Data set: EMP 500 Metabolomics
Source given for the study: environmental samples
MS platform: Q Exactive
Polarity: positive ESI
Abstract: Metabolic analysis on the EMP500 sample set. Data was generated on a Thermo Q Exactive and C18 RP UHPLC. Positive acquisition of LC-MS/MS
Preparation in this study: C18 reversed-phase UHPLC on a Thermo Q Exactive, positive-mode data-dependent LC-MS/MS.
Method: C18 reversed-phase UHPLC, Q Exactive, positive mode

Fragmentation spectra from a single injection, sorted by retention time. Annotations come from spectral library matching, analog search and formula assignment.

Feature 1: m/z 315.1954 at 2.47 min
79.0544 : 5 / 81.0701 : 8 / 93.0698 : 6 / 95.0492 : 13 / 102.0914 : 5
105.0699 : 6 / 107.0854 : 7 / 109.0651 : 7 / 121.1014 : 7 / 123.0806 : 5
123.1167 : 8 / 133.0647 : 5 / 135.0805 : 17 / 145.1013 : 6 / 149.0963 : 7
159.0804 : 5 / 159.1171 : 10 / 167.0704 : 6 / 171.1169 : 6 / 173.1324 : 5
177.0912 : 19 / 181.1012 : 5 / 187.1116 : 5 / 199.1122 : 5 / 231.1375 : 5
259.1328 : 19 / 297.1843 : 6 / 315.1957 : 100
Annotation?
The ion is C20H27O3+.
Assigned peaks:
315.1957 C20H27O3+ (precursor)
297.1843 C20H25O2+ (H2O lost)
259.1328 C16H19O3+ (C4H8 lost)
231.1375 C15H19O2+ (C5H8O lost)
199.1122 C14H15O+
187.1116 C13H15O+
181.1012 C14H13+
177.0912 C11H13O2+
173.1324 C13H17+
171.1169 C13H15+
167.0704 C9H11O3+
159.1171 C12H15+
159.0804 C11H11O+
149.0963 C10H13O+
145.1013 C11H13+
135.0805 C9H11O+
133.0647 C9H9O+
123.1167 C9H15+
123.0806 C8H11O+
121.1014 C9H13+
109.0651 C7H9O+
107.0854 C8H11+
105.0699 C8H9+
95.0492 C6H7O+
93.0698 C7H9+
81.0701 C6H9+
79.0544 C6H7+

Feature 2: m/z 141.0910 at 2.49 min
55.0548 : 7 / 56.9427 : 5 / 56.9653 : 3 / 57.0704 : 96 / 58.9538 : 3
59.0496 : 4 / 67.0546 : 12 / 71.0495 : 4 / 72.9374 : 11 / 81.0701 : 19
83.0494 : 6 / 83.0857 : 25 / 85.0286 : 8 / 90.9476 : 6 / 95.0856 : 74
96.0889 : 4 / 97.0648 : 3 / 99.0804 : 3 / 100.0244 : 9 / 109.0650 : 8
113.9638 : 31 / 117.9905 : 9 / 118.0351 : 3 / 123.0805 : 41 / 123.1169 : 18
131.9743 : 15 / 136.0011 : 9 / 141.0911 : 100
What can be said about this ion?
The ion is C8H13O2+.
Assigned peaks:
141.0911 C8H13O2+ (precursor)
123.0805 C8H11O+ (H2O lost)
109.0650 C7H9O+ (CH4O lost)
95.0856 C7H11+ (CH2O2 lost)
85.0286 C4H5O2+ (C4H8 lost)
83.0857 C6H11+ (C2H2O2 lost)
83.0494 C5H7O+ (C3H6O lost)
81.0701 C6H9+ (C2H4O2 lost)
71.0495 C4H7O+ (C4H6O lost)
67.0546 C5H7+ (C3H6O2 lost)
59.0496 C3H7O+ (C5H6O lost)
57.0704 C4H9+ (C4H4O2 lost)
55.0548 C4H7+ (C4H6O2 lost)

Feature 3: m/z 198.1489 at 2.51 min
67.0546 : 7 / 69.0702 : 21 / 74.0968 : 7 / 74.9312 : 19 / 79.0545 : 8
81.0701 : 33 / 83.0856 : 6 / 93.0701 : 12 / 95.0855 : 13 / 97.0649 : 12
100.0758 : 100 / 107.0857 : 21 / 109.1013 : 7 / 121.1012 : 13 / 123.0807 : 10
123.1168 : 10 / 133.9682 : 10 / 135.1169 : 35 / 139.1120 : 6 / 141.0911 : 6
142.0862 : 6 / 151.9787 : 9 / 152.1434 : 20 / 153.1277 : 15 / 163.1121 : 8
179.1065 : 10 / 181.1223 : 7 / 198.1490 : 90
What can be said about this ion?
The ion is C11H20NO2+.
Assigned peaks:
198.1490 C11H20NO2+ (precursor)
181.1223 C11H17O2+ (NH3 lost)
163.1121 C11H15O+ (H2O + NH3 lost)
153.1277 C10H17O+ (CH3NO lost)
152.1434 C10H18N+ (CH2O2 lost)
142.0862 C7H12NO2+ (C4H8 lost)
141.0911 C8H13O2+ (C3H7N lost)
139.1120 C9H15O+ (C2H5NO lost)
135.1169 C10H15+ (CH5NO2 lost)
123.1168 C9H15+ (C2H5NO2 lost)
123.0807 C8H11O+ (C3H9NO lost)
121.1012 C9H13+ (C2H7NO2 lost)
109.1013 C8H13+ (C3H7NO2 lost)
107.0857 C8H11+ (C3H9NO2 lost)
100.0758 C5H10NO+ (C6H10O lost)
97.0649 C6H9O+
95.0855 C7H11+
93.0701 C7H9+
83.0856 C6H11+
81.0701 C6H9+
79.0545 C6H7+
74.0968 C4H12N+
69.0702 C5H9+
67.0546 C5H7+

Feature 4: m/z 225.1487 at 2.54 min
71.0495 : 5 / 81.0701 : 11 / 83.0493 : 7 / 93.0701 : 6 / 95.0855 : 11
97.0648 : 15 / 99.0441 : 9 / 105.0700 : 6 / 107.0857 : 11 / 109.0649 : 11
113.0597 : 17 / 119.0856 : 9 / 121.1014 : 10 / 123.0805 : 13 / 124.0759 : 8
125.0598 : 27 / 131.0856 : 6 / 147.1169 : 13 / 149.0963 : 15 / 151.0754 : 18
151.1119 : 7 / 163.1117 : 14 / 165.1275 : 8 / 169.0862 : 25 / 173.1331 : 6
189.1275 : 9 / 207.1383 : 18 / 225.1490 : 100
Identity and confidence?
Likely formula C13H20O3 ([M+H]+, ion C13H21O3+).
Assigned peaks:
225.1490 C13H21O3+ (precursor)
207.1383 C13H19O2+ (H2O lost)
189.1275 C13H17O+ (2 H2O lost)
169.0862 C9H13O3+ (C4H8 lost)
165.1275 C11H17O+ (C2H4O2 lost)
163.1117 C11H15O+ (C2H6O2 lost)
151.1119 C10H15O+ (C3H6O2 lost)
151.0754 C9H11O2+ (C4H10O lost)
149.0963 C10H13O+ (C3H8O2 lost)
147.1169 C11H15+ (C2H6O3 lost)
131.0856 C10H11+ (C3H10O3 lost)
125.0598 C7H9O2+
123.0805 C8H11O+
121.1014 C9H13+
119.0856 C9H11+
113.0597 C6H9O2+
109.0649 C7H9O+
107.0857 C8H11+
105.0700 C8H9+
99.0441 C5H7O2+
97.0648 C6H9O+
95.0855 C7H11+
93.0701 C7H9+
83.0493 C5H7O+
81.0701 C6H9+
71.0495 C4H7O+

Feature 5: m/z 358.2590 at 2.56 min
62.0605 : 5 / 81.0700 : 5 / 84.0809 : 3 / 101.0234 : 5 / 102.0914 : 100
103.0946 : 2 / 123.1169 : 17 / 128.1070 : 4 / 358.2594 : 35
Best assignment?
Best ion formula, uncertain: C19H36NO5+.
Structure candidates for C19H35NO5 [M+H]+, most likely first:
CCCCOC(=O)CCC(=O)OC1CC(C)(C)N(CCO)C(C)(C)C1 (in silico), p=0.12
none of these, p=0.88
Assigned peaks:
358.2594 C19H36NO5+ (precursor)
123.1169 C9H15+
102.0914 C5H12NO+
101.0234 C4H5O3+
81.0700 C6H9+
62.0605 C2H8NO+

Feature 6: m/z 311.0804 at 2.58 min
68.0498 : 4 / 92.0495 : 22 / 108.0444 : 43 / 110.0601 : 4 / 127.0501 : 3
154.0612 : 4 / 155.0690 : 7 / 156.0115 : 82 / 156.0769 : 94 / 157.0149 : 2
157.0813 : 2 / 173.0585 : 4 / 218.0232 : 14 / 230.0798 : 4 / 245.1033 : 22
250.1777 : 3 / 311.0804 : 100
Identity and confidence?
[M+H]+ of Sulfadimethoxine (C12H14N4O4S); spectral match. COc1cc(NS(=O)(=O)c2ccc(N)cc2)nc(OC)n1 Alternative with the same formula: Sulfadoxine (COc1ncnc(NS(=O)(=O)c2ccc(N)cc2)c1OC).
Assigned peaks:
311.0804 C12H15N4O4S+ (precursor)
245.1033 C12H13N4O2+ (H2O2S lost)
218.0232 C6H8N3O4S+ (C6H7N lost)
156.0769 C6H10N3O2+
156.0115 C6H6NO2S+
154.0612 C6H8N3O2+
127.0501 C5H7N2O2+
110.0601 C6H8NO+
108.0444 C6H6NO+
92.0495 C6H6N+

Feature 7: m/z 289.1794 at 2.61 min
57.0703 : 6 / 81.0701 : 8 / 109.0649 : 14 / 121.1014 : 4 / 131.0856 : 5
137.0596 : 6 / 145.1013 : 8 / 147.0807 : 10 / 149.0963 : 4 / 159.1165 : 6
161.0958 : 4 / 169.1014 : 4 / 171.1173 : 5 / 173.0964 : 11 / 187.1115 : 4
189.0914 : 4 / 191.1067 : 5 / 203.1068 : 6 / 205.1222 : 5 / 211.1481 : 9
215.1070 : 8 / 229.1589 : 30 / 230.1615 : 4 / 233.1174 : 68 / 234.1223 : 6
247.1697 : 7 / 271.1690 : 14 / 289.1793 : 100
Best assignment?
The ion is C18H25O3+.
Assigned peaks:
289.1793 C18H25O3+ (precursor)
271.1690 C18H23O2+ (H2O lost)
247.1697 C16H23O2+ (C2H2O lost)
233.1174 C14H17O3+ (C4H8 lost)
229.1589 C16H21O+ (C2H4O2 lost)
215.1070 C14H15O2+ (C4H10O lost)
211.1481 C16H19+ (C2H6O3 lost)
205.1222 C13H17O2+ (C5H8O lost)
203.1068 C13H15O2+ (C5H10O lost)
191.1067 C12H15O2+ (C6H10O lost)
189.0914 C12H13O2+
187.1115 C13H15O+
173.0964 C12H13O+
171.1173 C13H15+
169.1014 C13H13+
161.0958 C11H13O+
159.1165 C12H15+
149.0963 C10H13O+
147.0807 C10H11O+
145.1013 C11H13+
137.0596 C8H9O2+
131.0856 C10H11+
121.1014 C9H13+
109.0649 C7H9O+
81.0701 C6H9+
57.0703 C4H9+

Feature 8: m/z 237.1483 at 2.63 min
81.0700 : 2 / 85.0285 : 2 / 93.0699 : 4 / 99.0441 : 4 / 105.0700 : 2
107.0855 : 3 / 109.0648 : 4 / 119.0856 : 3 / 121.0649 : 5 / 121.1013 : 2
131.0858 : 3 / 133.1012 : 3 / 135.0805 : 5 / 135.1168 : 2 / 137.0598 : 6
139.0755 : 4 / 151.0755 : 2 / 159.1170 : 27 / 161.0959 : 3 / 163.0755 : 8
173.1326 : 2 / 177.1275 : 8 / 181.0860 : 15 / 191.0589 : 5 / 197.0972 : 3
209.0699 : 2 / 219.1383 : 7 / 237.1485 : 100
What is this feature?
The ion is C14H21O3+.
Assigned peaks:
237.1485 C14H21O3+ (precursor)
219.1383 C14H19O2+ (H2O lost)
181.0860 C10H13O3+ (C4H8 lost)
177.1275 C12H17O+ (C2H4O2 lost)
173.1326 C13H17+ (CH2O2 + H2O lost)
163.0755 C10H11O2+ (C4H10O lost)
161.0959 C11H13O+ (C3H8O2 lost)
159.1170 C12H15+ (C2H6O3 lost)
151.0755 C9H11O2+ (C5H10O lost)
139.0755 C8H11O2+ (C6H10O lost)
137.0598 C8H9O2+
135.1168 C10H15+
135.0805 C9H11O+
133.1012 C10H13+
131.0858 C10H11+
121.1013 C9H13+
121.0649 C8H9O+
119.0856 C9H11+
109.0648 C7H9O+
107.0855 C8H11+
105.0700 C8H9+
99.0441 C5H7O2+
93.0699 C7H9+
85.0285 C4H5O2+
81.0700 C6H9+

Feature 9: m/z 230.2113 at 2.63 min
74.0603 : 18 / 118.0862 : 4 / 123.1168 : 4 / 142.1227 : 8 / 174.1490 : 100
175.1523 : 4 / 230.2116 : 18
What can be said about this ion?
Likely formula C13H27NO2 ([M+H]+, ion C13H28NO2+).
Assigned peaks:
230.2116 C13H28NO2+ (precursor)
174.1490 C9H20NO2+ (C4H8 lost)
142.1227 C8H16NO+ (C5H12O lost)
74.0603 C3H8NO+

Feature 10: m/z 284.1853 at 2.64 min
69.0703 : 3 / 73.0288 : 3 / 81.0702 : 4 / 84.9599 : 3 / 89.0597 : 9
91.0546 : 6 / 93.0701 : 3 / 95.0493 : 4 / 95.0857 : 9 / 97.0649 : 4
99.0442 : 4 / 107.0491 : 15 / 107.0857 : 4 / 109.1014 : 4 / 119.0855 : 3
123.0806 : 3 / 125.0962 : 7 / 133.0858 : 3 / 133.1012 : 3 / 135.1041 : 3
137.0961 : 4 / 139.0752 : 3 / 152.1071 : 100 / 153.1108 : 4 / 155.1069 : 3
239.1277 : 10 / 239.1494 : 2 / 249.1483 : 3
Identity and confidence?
The ion is C15H26NO4+.
Assigned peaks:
239.1277 C13H19O4+ (C2H7N lost)
152.1071 C9H14NO+
137.0961 C9H13O+
125.0962 C8H13O+
107.0857 C8H11+
107.0491 C7H7O+
99.0442 C5H7O2+
95.0857 C7H11+
95.0493 C6H7O+
91.0546 C7H7+
81.0702 C6H9+

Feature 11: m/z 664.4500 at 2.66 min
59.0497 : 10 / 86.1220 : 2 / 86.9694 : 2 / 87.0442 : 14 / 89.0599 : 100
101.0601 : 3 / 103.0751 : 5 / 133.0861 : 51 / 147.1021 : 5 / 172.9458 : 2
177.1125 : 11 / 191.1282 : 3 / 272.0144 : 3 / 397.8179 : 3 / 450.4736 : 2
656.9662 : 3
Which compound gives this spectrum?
Likely formula C30H62O14 ([M+NH4]+, ion C30H66NO14+).
Assigned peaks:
177.1125 C8H17O4+
147.1021 C7H15O3+
133.0861 C6H13O3+
103.0751 C5H11O2+
89.0599 C4H9O2+
87.0442 C4H7O2+
59.0497 C3H7O+

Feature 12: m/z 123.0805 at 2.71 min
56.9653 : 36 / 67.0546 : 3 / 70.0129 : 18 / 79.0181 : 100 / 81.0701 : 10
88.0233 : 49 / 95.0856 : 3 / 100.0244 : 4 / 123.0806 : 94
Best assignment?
Likely formula C8H10O ([M+H]+, ion C8H11O+).
Assigned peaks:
123.0806 C8H11O+ (precursor)
81.0701 C6H9+ (C2H2O lost)
79.0181 C5H3O+ (C3H8 lost)

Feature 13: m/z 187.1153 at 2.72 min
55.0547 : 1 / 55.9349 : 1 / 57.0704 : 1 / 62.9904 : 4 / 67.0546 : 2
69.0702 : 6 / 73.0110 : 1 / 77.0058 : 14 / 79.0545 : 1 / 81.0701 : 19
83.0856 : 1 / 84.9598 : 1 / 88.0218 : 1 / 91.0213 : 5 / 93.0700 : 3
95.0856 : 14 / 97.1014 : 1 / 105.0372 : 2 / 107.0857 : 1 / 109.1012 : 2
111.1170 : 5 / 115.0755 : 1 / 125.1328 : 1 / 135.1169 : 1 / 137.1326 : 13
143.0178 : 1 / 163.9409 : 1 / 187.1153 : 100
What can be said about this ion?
The ion is C10H19OS+.
Assigned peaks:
187.1153 C10H19OS+ (precursor)
137.1326 C10H17+ (H2OS lost)
135.1169 C10H15+ (H4OS lost)
125.1328 C9H17+ (CH2OS lost)
111.1170 C8H15+ (C2H4OS lost)
109.1012 C8H13+ (C2H6OS lost)
107.0857 C8H11+ (C2H8OS lost)
105.0372 C4H9OS+ (C6H10 lost)
97.1014 C7H13+ (C3H6OS lost)
95.0856 C7H11+ (C3H8OS lost)
93.0700 C7H9+ (C3H10OS lost)
91.0213 C3H7OS+ (C7H12 lost)
83.0856 C6H11+
81.0701 C6H9+
79.0545 C6H7+
77.0058 C2H5OS+
73.0110 C3H5S+
69.0702 C5H9+
67.0546 C5H7+
62.9904 CH3OS+
57.0704 C4H9+
55.0547 C4H7+

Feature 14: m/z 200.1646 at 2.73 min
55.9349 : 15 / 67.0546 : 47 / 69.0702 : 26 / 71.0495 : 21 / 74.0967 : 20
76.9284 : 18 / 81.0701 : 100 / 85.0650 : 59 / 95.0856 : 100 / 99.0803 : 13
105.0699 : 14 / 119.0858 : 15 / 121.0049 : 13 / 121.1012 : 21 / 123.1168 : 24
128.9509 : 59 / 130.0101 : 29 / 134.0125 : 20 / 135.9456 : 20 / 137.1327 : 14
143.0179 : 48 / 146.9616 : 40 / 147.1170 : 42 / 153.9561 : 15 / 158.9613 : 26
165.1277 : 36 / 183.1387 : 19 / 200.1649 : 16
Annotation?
The ion is C11H22NO2+.
Assigned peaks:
200.1649 C11H22NO2+ (precursor)
183.1387 C11H19O2+ (NH3 lost)
165.1277 C11H17O+ (H2O + NH3 lost)
147.1170 C11H15+ (2 H2O + NH3 lost)
137.1327 C10H17+ (CH5NO2 lost)
123.1168 C9H15+ (C2H7NO2 lost)
121.1012 C9H13+ (C2H9NO2 lost)
119.0858 C9H11+ (C2H11NO2 lost)
105.0699 C8H9+ (C3H13NO2 lost)
99.0803 C6H11O+
95.0856 C7H11+
85.0650 C5H9O+
81.0701 C6H9+
71.0495 C4H7O+
69.0702 C5H9+
67.0546 C5H7+

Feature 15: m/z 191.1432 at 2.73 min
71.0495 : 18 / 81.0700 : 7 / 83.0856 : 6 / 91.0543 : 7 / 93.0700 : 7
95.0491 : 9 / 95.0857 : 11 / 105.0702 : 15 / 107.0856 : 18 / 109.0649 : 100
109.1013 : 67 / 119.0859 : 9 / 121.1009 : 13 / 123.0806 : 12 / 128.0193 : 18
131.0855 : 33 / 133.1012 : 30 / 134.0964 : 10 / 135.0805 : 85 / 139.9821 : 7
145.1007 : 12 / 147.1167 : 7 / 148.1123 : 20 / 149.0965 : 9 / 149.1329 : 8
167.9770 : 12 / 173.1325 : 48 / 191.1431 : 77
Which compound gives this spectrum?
The ion is C13H19O+.
Assigned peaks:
191.1431 C13H19O+ (precursor)
173.1325 C13H17+ (H2O lost)
149.1329 C11H17+ (C2H2O lost)
149.0965 C10H13O+ (C3H6 lost)
147.1167 C11H15+ (C2H4O lost)
145.1007 C11H13+ (C2H6O lost)
135.0805 C9H11O+ (C4H8 lost)
133.1012 C10H13+ (C3H6O lost)
131.0855 C10H11+ (C3H8O lost)
123.0806 C8H11O+ (C5H8 lost)
121.1009 C9H13+ (C4H6O lost)
119.0859 C9H11+ (C4H8O lost)
109.1013 C8H13+ (C5H6O lost)
109.0649 C7H9O+ (C6H10 lost)
107.0856 C8H11+ (C5H8O lost)
105.0702 C8H9+ (C5H10O lost)
95.0857 C7H11+ (C6H8O lost)
95.0491 C6H7O+ (C7H12 lost)
93.0700 C7H9+ (C6H10O lost)
91.0543 C7H7+
83.0856 C6H11+
81.0700 C6H9+
71.0495 C4H7O+

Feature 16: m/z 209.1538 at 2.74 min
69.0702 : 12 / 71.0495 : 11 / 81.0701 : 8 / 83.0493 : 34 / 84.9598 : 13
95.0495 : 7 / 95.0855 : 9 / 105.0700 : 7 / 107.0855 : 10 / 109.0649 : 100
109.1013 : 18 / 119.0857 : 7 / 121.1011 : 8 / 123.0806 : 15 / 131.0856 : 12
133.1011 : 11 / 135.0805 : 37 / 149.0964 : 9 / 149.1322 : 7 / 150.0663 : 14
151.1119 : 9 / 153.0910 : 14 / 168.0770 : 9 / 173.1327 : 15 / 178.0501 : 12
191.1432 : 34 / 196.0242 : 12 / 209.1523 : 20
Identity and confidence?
The ion is C13H21O2+.
Assigned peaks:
209.1523 C13H21O2+ (precursor)
191.1432 C13H19O+ (H2O lost)
173.1327 C13H17+ (2 H2O lost)
153.0910 C9H13O2+ (C4H8 lost)
151.1119 C10H15O+ (C3H6O lost)
149.1322 C11H17+ (C2H4O2 lost)
149.0964 C10H13O+ (C3H8O lost)
135.0805 C9H11O+ (C4H10O lost)
133.1011 C10H13+ (C3H8O2 lost)
131.0856 C10H11+ (C3H10O2 lost)
123.0806 C8H11O+ (C5H10O lost)
121.1011 C9H13+ (C4H8O2 lost)
119.0857 C9H11+ (C4H10O2 lost)
109.1013 C8H13+
109.0649 C7H9O+
107.0855 C8H11+
105.0700 C8H9+
95.0855 C7H11+
95.0495 C6H7O+
83.0493 C5H7O+
81.0701 C6H9+
71.0495 C4H7O+
69.0702 C5H9+

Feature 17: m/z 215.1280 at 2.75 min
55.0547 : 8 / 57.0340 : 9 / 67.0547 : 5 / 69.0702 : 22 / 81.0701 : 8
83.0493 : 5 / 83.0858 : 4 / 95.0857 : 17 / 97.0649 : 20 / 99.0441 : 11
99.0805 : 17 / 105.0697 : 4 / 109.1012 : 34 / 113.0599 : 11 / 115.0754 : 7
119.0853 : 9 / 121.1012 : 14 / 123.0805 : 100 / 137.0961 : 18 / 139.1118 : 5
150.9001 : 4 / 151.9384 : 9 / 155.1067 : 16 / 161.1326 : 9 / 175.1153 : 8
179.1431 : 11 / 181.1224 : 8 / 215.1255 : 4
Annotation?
Likely formula C11H18O4 ([M+H]+, ion C11H19O4+).
Assigned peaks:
215.1255 C11H19O4+ (precursor)
155.1067 C9H15O2+ (C2H4O2 lost)
139.1118 C9H15O+ (C2H4O3 lost)
137.0961 C9H13O+ (C2H6O3 lost)
123.0805 C8H11O+ (C3H8O3 lost)
121.1012 C9H13+ (C2H6O4 lost)
119.0853 C9H11+ (C2H8O4 lost)
115.0754 C6H11O2+
113.0599 C6H9O2+
109.1012 C8H13+
105.0697 C8H9+
99.0805 C6H11O+
99.0441 C5H7O2+
97.0649 C6H9O+
95.0857 C7H11+
83.0858 C6H11+
83.0493 C5H7O+
81.0701 C6H9+
69.0702 C5H9+
67.0547 C5H7+
57.0340 C3H5O+
55.0547 C4H7+

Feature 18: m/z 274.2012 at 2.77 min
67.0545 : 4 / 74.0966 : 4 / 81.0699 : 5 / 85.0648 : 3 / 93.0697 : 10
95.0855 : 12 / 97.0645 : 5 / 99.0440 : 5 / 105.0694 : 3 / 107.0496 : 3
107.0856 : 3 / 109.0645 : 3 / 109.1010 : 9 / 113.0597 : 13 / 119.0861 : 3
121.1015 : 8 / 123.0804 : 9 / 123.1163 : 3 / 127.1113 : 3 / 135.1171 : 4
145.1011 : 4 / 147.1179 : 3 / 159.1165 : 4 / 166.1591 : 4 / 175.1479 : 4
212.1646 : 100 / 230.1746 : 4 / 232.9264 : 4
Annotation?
The ion is C14H28NO4+.
Assigned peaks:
212.1646 C12H22NO2+ (C2H6O2 lost)
175.1479 C13H19+ (CH9NO4 lost)
166.1591 C11H20N+
159.1165 C12H15+
123.0804 C8H11O+
121.1015 C9H13+
113.0597 C6H9O2+
109.1010 C8H13+
99.0440 C5H7O2+
97.0645 C6H9O+
95.0855 C7H11+
93.0697 C7H9+
81.0699 C6H9+
67.0545 C5H7+

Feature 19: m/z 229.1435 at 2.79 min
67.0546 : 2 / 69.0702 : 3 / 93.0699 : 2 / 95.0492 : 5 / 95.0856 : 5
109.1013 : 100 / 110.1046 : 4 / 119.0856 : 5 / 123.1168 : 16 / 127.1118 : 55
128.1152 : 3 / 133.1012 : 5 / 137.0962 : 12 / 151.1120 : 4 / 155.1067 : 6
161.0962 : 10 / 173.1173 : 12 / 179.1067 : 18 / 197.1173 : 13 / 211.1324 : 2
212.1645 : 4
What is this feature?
Likely formula C12H20O4 ([M+H]+, ion C12H21O4+).
Assigned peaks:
197.1173 C11H17O3+ (CH4O lost)
179.1067 C11H15O2+ (CH6O2 lost)
173.1173 C9H17O3+ (C3H4O lost)
161.0962 C11H13O+ (CH8O3 lost)
155.1067 C9H15O2+ (C3H6O2 lost)
137.0962 C9H13O+ (C3H8O3 lost)
133.1012 C10H13+ (C2H8O4 lost)
127.1118 C8H15O+
123.1168 C9H15+
119.0856 C9H11+
109.1013 C8H13+
95.0856 C7H11+
95.0492 C6H7O+

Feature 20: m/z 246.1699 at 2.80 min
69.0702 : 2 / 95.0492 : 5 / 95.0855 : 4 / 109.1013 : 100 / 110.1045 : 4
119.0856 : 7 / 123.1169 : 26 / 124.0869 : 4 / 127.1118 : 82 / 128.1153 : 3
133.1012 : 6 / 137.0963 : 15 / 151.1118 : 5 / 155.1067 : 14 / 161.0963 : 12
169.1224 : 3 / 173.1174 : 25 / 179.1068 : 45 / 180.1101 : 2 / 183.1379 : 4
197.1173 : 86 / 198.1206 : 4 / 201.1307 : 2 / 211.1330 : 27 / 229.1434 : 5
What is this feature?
The ion is C12H24NO4+.
Assigned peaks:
229.1434 C12H21O4+ (NH3 lost)
211.1330 C12H19O3+ (H2O + NH3 lost)
197.1173 C11H17O3+ (CH7NO lost)
179.1068 C11H15O2+ (CH9NO2 lost)
173.1174 C9H17O3+ (C3H7NO lost)
161.0963 C11H13O+ (CH11NO3 lost)
155.1067 C9H15O2+ (C3H9NO2 lost)
151.1118 C10H15O+ (C2H9NO3 lost)
137.0963 C9H13O+
133.1012 C10H13+
127.1118 C8H15O+
123.1169 C9H15+
119.0856 C9H11+
109.1013 C8H13+
95.0855 C7H11+
95.0492 C6H7O+

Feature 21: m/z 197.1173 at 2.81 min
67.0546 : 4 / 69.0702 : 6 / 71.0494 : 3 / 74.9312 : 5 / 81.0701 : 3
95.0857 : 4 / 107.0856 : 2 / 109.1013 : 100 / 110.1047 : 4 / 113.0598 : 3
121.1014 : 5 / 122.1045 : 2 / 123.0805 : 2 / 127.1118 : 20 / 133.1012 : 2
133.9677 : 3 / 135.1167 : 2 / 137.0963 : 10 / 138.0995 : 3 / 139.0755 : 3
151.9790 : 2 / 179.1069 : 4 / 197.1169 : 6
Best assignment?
The ion is C11H17O3+. May be an in-source fragment of 20.
Assigned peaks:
197.1169 C11H17O3+ (precursor)
137.0963 C9H13O+ (C2H4O2 lost)
127.1118 C8H15O+ (C3H2O2 lost)
121.1014 C9H13+ (C2H4O3 lost)
109.1013 C8H13+ (C3H4O3 lost)
95.0857 C7H11+
69.0702 C5H9+

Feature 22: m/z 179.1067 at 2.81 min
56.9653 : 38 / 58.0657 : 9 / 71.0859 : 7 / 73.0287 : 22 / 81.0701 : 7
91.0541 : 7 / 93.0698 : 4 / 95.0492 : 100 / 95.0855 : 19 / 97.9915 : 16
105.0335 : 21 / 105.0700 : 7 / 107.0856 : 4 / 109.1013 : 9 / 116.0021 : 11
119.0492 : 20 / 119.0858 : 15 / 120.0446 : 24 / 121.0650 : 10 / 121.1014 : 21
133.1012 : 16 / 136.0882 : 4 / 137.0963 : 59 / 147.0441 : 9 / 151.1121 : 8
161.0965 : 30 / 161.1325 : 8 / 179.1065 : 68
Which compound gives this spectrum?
The ion is C11H15O2+. May be an in-source fragment of 19.
Assigned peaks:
179.1065 C11H15O2+ (precursor)
161.0965 C11H13O+ (H2O lost)
151.1121 C10H15O+ (CO lost)
137.0963 C9H13O+ (C2H2O lost)
133.1012 C10H13+ (CH2O2 lost)
121.1014 C9H13+ (C2H2O2 lost)
121.0650 C8H9O+ (C3H6O lost)
119.0858 C9H11+ (C2H4O2 lost)
119.0492 C8H7O+ (C3H8O lost)
109.1013 C8H13+ (C3H2O2 lost)
105.0700 C8H9+ (C3H6O2 lost)
105.0335 C7H5O+ (C4H10O lost)
95.0855 C7H11+ (C4H4O2 lost)
95.0492 C6H7O+ (C5H8O lost)
91.0541 C7H7+ (C4H8O2 lost)
81.0701 C6H9+ (C5H6O2 lost)
73.0287 C3H5O2+
71.0859 C5H11+
